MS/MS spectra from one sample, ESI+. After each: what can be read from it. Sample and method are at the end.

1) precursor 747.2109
{m/z 64.084, intensità 1 | m/z 82.924, intensità 2 | m/z 117.965, intensità 2 | m/z 203.053, intensità 11 <C6H12NaO6+> | m/z 331.099, intensità 2 <C12H20NaO9+> | m/z 334.914, intensità 3 | m/z 347.095, intensità 10 <C12H20NaO10+> | m/z 423.105, intensità 22 <C21H20NaO8+> | m/z 635.274, intensità 2 | m/z 670.526, intensità 3 | m/z 747.211, intensità 100 <C33H40NaO18+ precursor>}
Identity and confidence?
Composition C33H40NaO18+; not identified further. Confidence 0.99. Elutes at 4.6 min.

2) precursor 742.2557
{m/z 85.029, intensità 3 | m/z 145.065, intensità 2 | m/z 173.060, intensità 3 | m/z 189.055, intensità 2 | m/z 203.070, intensità 11 <C12H11O3+> | m/z 247.060, intensità 100 <C13H11O5+> | m/z 409.113, intensità 24 <C19H21O10+>}
Best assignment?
C33H44NO18+; most likely C33H40O18 as [M+NH4]+. No structure assigned. Class: Lignan glycosides. Confidence 1.00. Elutes at 4.6 min.
Candidates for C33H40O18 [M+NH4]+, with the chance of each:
COc1cc(C2c3cc4c(c(OC5OC(CO)C(O)C(O)C5O)c3CC3COC(=O)C32)OCO4)cc(OC)c1OC1OC(CO)C(O)C(O)C1O (in silico), p=0.06
COc1cc(C2c3cc4c(c(OC5OC(COC6OC(CO)C(O)C(O)C6O)C(O)C(O)C5O)c3CC3COC(=O)C32)OCO4)cc(OC)c1O (in silico), p=0.05
none of these, p=0.89

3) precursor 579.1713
{m/z 59.050, intensità 3 | m/z 85.029, intensità 7 <C4H5O2+> | m/z 127.039, intensità 3 | m/z 145.050, intensità 3 | m/z 341.066, intensità 100 <C18H13O7+> | m/z 369.096, intensità 4 <C20H17O7+> | m/z 399.108, intensità 60 <C21H19O8+> | m/z 417.118, intensità 17 <C21H21O9+>}
What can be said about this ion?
C27H31O14+; most likely C27H30O14 as [M+H]+. No structure assigned. Confidence 0.98. Elutes at 4.6 min.

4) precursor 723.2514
{m/z 85.029, intensità 9 <C4H5O2+> | m/z 97.029, intensità 3 | m/z 127.039, intensità 4 <C6H7O3+> | m/z 145.050, intensità 3 | m/z 167.034, intensità 7 <C8H7O4+> | m/z 259.097, intensità 7 <C15H15O4+> | m/z 325.070, intensità 5 <C18H13O6+> | m/z 331.082, intensità 6 <C17H15O7+> | m/z 334.942, intensità 2 | m/z 339.123, intensità 4 | m/z 343.082, intensità 16 <C18H15O7+> | m/z 367.117, intensità 8 <C21H19O6+> | m/z 399.144, intensità 100 <C22H23O7+> | m/z 561.197, intensità 36 <C28H33O12+>}
Annotation?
C34H43O17+; most likely C34H42O17 as [M+H]+. No structure assigned. Confidence 0.98. Elutes at 4.7 min.

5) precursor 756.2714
{m/z 229.050, intensità 5 <C13H9O4+> | m/z 282.089, intensità 11 <C17H14O4+•> | m/z 298.084, intensità 2 | m/z 313.107, intensità 100 <C18H17O5+> | m/z 338.115, intensità 2 | m/z 353.139, intensità 4 <C21H21O5+> | m/z 379.117, intensità 3 | m/z 397.128, intensità 66 <C22H21O7+>}
Best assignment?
C34H46NO18+; most likely C34H42O18 as [M+NH4]+. No structure assigned. Class: Lignan lactones. Confidence 0.99. Elutes at 4.7 min.
Candidates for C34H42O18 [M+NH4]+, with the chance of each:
Picropodophyllin-4-O-, COc1cc(C2c3cc4c(cc3C(OC3OC(COC5OC(CO)C(O)C(O)C5O)C(O)C(O)C3O)C3COC(=O)C23)OCO4)cc(OC)c1OC, p=0.44
COc1cc(C2c3cc4c(cc3C(OC3OC(CO)C(O)C(O)C3OC3OC(CO)C(O)C(O)C3O)C3COC(=O)C23)OCO4)cc(OC)c1OC (in silico), p=0.03
COc1cc(C2c3cc4c(cc3C(OC3OC(CO)C(OC5OC(CO)C(O)C(O)C5O)C(O)C3O)C3COC(=O)C23)OCO4)cc(OC)c1OC (in silico), p=0.03
none of these, p=0.50

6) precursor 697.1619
{m/z 69.034, intensità 2 | m/z 85.029, intensità 16 <C4H5O2+> | m/z 97.029, intensità 4 | m/z 99.044, intensità 3 | m/z 105.019, intensità 6 <C3H5O4+> | m/z 109.029, intensità 5 <C6H5O2+> | m/z 127.039, intensità 17 <C6H7O3+> | m/z 145.050, intensità 8 <C6H9O4+> | m/z 159.029, intensità 8 <C6H7O5+> | m/z 231.050, intensità 4 | m/z 287.055, intensità 100 <C15H11O6+>}
What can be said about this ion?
Composition C30H33O19+; not identified further. Class: Flavonoids. Confidence 1.00. Elutes at 4.8 min.

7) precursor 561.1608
{m/z 275.070, intensità 6 <C18H11O3+> | m/z 279.102, intensità 8 <C18H15O3+> | m/z 299.091, intensità 16 <C17H15O5+> | m/z 305.081, intensità 7 <C19H13O4+> | m/z 307.097, intensità 25 <C19H15O4+> | m/z 319.060, intensità 39 <C19H11O5+> | m/z 333.076, intensità 9 <C20H13O5+> | m/z 337.107, intensità 35 <C20H17O5+> | m/z 339.123, intensità 10 <C20H19O5+> | m/z 351.086, intensità 100 <C20H15O6+> | m/z 363.086, intensità 11 <C21H15O6+> | m/z 381.097, intensità 30 <C21H17O7+> | m/z 399.108, intensità 8 <C21H19O8+> | m/z 561.160, intensità 8 <C27H29O13+ precursor>}
What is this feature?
C27H29O13+; most likely C27H28O13 as [M+H]+. No structure assigned. Confidence 0.96. Elutes at 4.8 min.

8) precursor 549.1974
{m/z 85.029, intensità 3 | m/z 157.065, intensità 3 | m/z 161.060, intensità 12 <C10H9O2+> | m/z 169.086, intensità 9 <C9H13O3+> | m/z 175.076, intensità 37 <C11H11O2+> | m/z 201.055, intensità 2 | m/z 219.065, intensità 100 <C12H11O4+> | m/z 251.092, intensità 2}
What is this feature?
Composition C27H33O12+; not identified further. Confidence 1.00. Elutes at 4.9 min.

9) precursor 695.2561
{m/z 179.034, intensità 4 <C9H7O4+> | m/z 235.097, intensità 100 <C13H15O4+> | m/z 297.076, intensità 37 <C17H13O5+> | m/z 315.086, intensità 10 <C17H15O6+> | m/z 371.149, intensità 43 <C21H23O6+> | m/z 533.203, intensità 9 <C27H33O11+>}
What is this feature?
C33H43O16+; most likely C33H42O16 as [M+H]+. No structure assigned. Class: Flavonoids. Confidence 0.92. Elutes at 4.9 min.

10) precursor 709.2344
{m/z 69.034, intensità 2 | m/z 85.029, intensità 8 <C4H5O2+> | m/z 97.029, intensità 3 | m/z 127.039, intensità 3 | m/z 145.050, intensità 2 | m/z 153.018, intensità 6 <C7H5O4+> | m/z 195.029, intensità 2 | m/z 259.097, intensità 7 <C15H15O4+> | m/z 311.055, intensità 8 <C17H11O6+> | m/z 317.066, intensità 6 <C16H13O7+> | m/z 329.066, intensità 18 <C17H13O7+> | m/z 353.102, intensità 9 <C20H17O6+> | m/z 385.128, intensità 100 <C21H21O7+> | m/z 547.182, intensità 32 <C27H31O12+>}
Best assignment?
C33H41O17+; most likely C33H40O17 as [M+H]+. No structure assigned. Confidence 0.96. Elutes at 5.0 min.

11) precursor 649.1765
{m/z 85.029, intensità 5 <C4H5O2+> | m/z 109.029, intensità 5 <C6H5O2+> | m/z 127.039, intensità 8 <C6H7O3+> | m/z 145.065, intensità 3 | m/z 159.029, intensità 3 | m/z 173.060, intensità 5 <C11H9O2+> | m/z 177.055, intensità 5 <C10H9O3+> | m/z 189.055, intensità 3 | m/z 203.070, intensità 11 <C12H11O3+> | m/z 247.060, intensità 100 <C13H11O5+> | m/z 355.118, intensità 3 | m/z 365.102, intensità 9 <C21H17O6+> | m/z 383.112, intensità 12 <C21H19O7+> | m/z 401.123, intensità 75 <C21H21O8+>}
What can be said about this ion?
C30H33O16+; most likely C30H32O16 as [M+H]+. No structure assigned. Confidence 0.97. Elutes at 5.0 min.

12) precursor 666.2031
{m/z 167.071, intensità 6 <C9H11O3+> | m/z 185.060, intensità 5 <C12H9O2+> | m/z 229.050, intensità 12 <C13H9O4+> | m/z 239.070, intensità 10 <C15H11O3+> | m/z 247.060, intensità 9 <C13H11O5+> | m/z 267.065, intensità 41 <C16H11O4+> | m/z 299.092, intensità 100 <C17H15O5+> | m/z 307.096, intensità 7 <C19H15O4+> | m/z 337.106, intensità 5 <C20H17O5+> | m/z 339.122, intensità 7 <C20H19O5+> | m/z 351.087, intensità 11 <C20H15O6+> | m/z 365.101, intensità 6 <C21H17O6+> | m/z 383.113, intensità 60 <C21H19O7+> | m/z 400.072, intensità 10 <C12H18NO14+>}
What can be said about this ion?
C30H36NO16+; most likely C30H32O16 as [M+NH4]+. No structure assigned. Confidence 0.93. Elutes at 5.0 min.
Candidates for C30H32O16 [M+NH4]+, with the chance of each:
COc1cc(C2c3cc4c(cc3C(OC3OC(COC(=O)CC(=O)O)C(O)C(O)C3O)C3COC(=O)C23)OCO4)cc(OC)c1O (in silico), p=0.18
none of these, p=0.82

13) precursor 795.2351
{m/z 85.029, intensità 6 <C4H5O2+> | m/z 97.029, intensità 2 | m/z 127.039, intensità 3 | m/z 145.050, intensità 2 | m/z 153.018, intensità 7 <C7H5O4+> | m/z 195.029, intensità 3 | m/z 259.096, intensità 4 <C15H15O4+> | m/z 311.056, intensità 7 <C17H11O6+> | m/z 317.066, intensità 4 <C16H13O7+> | m/z 329.066, intensità 14 <C17H13O7+> | m/z 353.103, intensità 7 <C20H17O6+> | m/z 385.128, intensità 100 <C21H21O7+> | m/z 547.182, intensità 29 <C27H31O12+> | m/z 633.185, intensità 5}
Which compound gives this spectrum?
C36H43O20+; most likely C36H42O20 as [M+H]+. No structure assigned. Confidence 0.92. Elutes at 5.2 min.

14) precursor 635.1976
{m/z 85.029, intensità 9 <C4H5O2+> | m/z 97.029, intensità 4 | m/z 105.019, intensità 5 <C3H5O4+> | m/z 109.029, intensità 6 <C6H5O2+> | m/z 127.039, intensità 13 <C6H7O3+> | m/z 145.050, intensità 5 <C6H9O4+> | m/z 159.029, intensità 5 <C6H7O5+> | m/z 161.060, intensità 6 <C10H9O2+> | m/z 175.076, intensità 22 <C11H11O2+> | m/z 219.065, intensità 100 <C12H11O4+> | m/z 231.050, intensità 2}
Identity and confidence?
Composition C30H35O15+; not identified further. Class: Lignan glycosides. Confidence 0.94. Elutes at 5.2 min.

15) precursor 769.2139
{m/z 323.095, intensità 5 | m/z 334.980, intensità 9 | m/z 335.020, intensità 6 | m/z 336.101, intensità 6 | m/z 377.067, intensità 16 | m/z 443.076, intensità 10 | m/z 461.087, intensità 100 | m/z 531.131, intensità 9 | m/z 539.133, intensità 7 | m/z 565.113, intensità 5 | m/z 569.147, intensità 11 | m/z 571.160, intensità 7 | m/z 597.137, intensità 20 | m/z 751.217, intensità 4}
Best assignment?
Unassigned. Elutes at 5.5 min.

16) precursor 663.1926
{m/z 85.029, intensità 5 <C4H5O2+> | m/z 97.029, intensità 2 | m/z 109.029, intensità 4 <C6H5O2+> | m/z 127.039, intensità 7 <C6H7O3+> | m/z 145.065, intensità 4 | m/z 173.060, intensità 6 <C11H9O2+> | m/z 177.055, intensità 2 | m/z 189.055, intensità 3 | m/z 203.070, intensità 15 <C12H11O3+> | m/z 231.050, intensità 3 | m/z 247.060, intensità 100 <C13H11O5+> | m/z 379.118, intensità 6 <C22H19O6+> | m/z 397.129, intensità 6 <C22H21O7+> | m/z 415.139, intensità 40 <C22H23O8+>}
What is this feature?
C31H35O16+; most likely C31H34O16 as [M+H]+. No structure assigned. Class: Lignan glycosides. Confidence 0.96. Elutes at 5.5 min.
Candidates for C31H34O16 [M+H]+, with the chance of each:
COc1cc(C2c3cc4c(c(OC5OC(COC(=O)CC(=O)O)C(O)C(O)C5O)c3CC3COC(=O)C32)OCO4)cc(OC)c1OC (in silico), p=0.11
none of these, p=0.89

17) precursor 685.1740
{m/z 245.063, intensità 6 <C8H14NaO7+> | m/z 282.089, intensità 5 | m/z 289.053, intensità 100 <C9H14NaO9+> | m/z 313.107, intensità 13 <C18H17O5+> | m/z 334.921, intensità 4 | m/z 334.961, intensità 2 | m/z 375.121, intensità 6 <C21H20NaO5+> | m/z 419.110, intensità 66 <C22H20NaO7+> | m/z 437.121, intensità 4 <C22H22NaO8+> | m/z 599.173, intensità 3 | m/z 641.182, intensità 12 <C30H34NaO14+> | m/z 685.174, intensità 26 <C31H34NaO16+ precursor>}
What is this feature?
C31H34NaO16+; most likely C31H34O16 as [M+Na]+. No structure assigned. Class: Lignan lactones. Confidence 0.95. Elutes at 5.6 min.
Candidates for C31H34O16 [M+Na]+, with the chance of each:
COc1cc(C2c3cc4c(cc3C(OC3OC(COC(=O)CC(=O)O)C(O)C(O)C3O)C3COC(=O)C23)OCO4)cc(OC)c1OC (in silico), p=0.16
none of these, p=0.84

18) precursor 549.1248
{m/z 69.034, intensità 3 | m/z 85.029, intensità 6 <C4H5O2+> | m/z 109.029, intensità 4 <C6H5O2+> | m/z 127.039, intensità 9 <C6H7O3+> | m/z 159.029, intensità 4 | m/z 163.073, intensità 4 | m/z 177.088, intensità 10 | m/z 207.100, intensità 12 | m/z 223.130, intensità 5 | m/z 239.126, intensità 4 | m/z 253.141, intensità 7 | m/z 301.036, intensità 5 | m/z 301.071, intensità 100 <C16H13O6+> | m/z 353.884, intensità 3}
Annotation?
C25H25O14+; most likely C25H24O14 as [M+H]+. No structure assigned. Confidence 0.96. Elutes at 5.6 min.

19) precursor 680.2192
{m/z 181.086, intensità 2 | m/z 229.050, intensità 5 <C13H9O4+> | m/z 282.089, intensità 16 <C17H14O4+•> | m/z 298.084, intensità 4 | m/z 313.107, intensità 100 <C18H17O5+> | m/z 338.115, intensità 3 | m/z 339.123, intensità 2 | m/z 353.138, intensità 4 | m/z 379.118, intensità 3 | m/z 397.128, intensità 47 <C22H21O7+>}
Best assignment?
C31H38NO16+; most likely C31H34O16 as [M+NH4]+. No structure assigned. Class: Lignan lactones. Confidence 0.95. Elutes at 5.6 min.
Candidates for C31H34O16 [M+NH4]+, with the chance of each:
COc1cc(C2c3cc4c(cc3C(OC3OC(COC(=O)CC(=O)O)C(O)C(O)C3O)C3COC(=O)C23)OCO4)cc(OC)c1OC (in silico), p=0.18
none of these, p=0.82

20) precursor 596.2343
{m/z 135.044, intensità 22 <C8H7O2+> | m/z 157.065, intensità 9 <C11H9O+> | m/z 163.039, intensità 3 | m/z 173.060, intensità 5 <C11H9O2+> | m/z 181.087, intensità 9 <C10H13O3+> | m/z 187.076, intensità 20 <C12H11O2+> | m/z 203.070, intensità 55 <C12H11O3+> | m/z 207.102, intensità 4 <C12H15O3+> | m/z 213.055, intensità 8 <C13H9O3+> | m/z 231.065, intensità 100 <C13H11O4+> | m/z 335.009, intensità 3 | m/z 350.115, intensità 10 | m/z 381.132, intensità 14 | m/z 399.144, intensità 65 <C22H23O7+>}
What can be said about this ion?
C28H38NO13+; most likely C28H34O13 as [M+NH4]+. No structure assigned. Class: Lignan glycosides. Confidence 1.00. Elutes at 5.6 min.
Candidates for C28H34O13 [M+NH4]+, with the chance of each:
Podorhizol beta-glucoside, COc1cc(C(OC2OC(CO)C(O)C(O)C2O)C2C(=O)OCC2Cc2ccc3c(c2)OCO3)cc(OC)c1OC, p=0.44
COc1cc(C2c3cc4c(cc3CC(CO)C2C(=O)OC2OC(CO)C(O)C(O)C2O)OCO4)cc(OC)c1OC, p=0.05
none of these, p=0.51

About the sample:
Sample origin: Podophyllum peltatum
MS platform: Orbitrap Fusion
Setting: botanical garden, adult live plants
Material: stem
Dataset: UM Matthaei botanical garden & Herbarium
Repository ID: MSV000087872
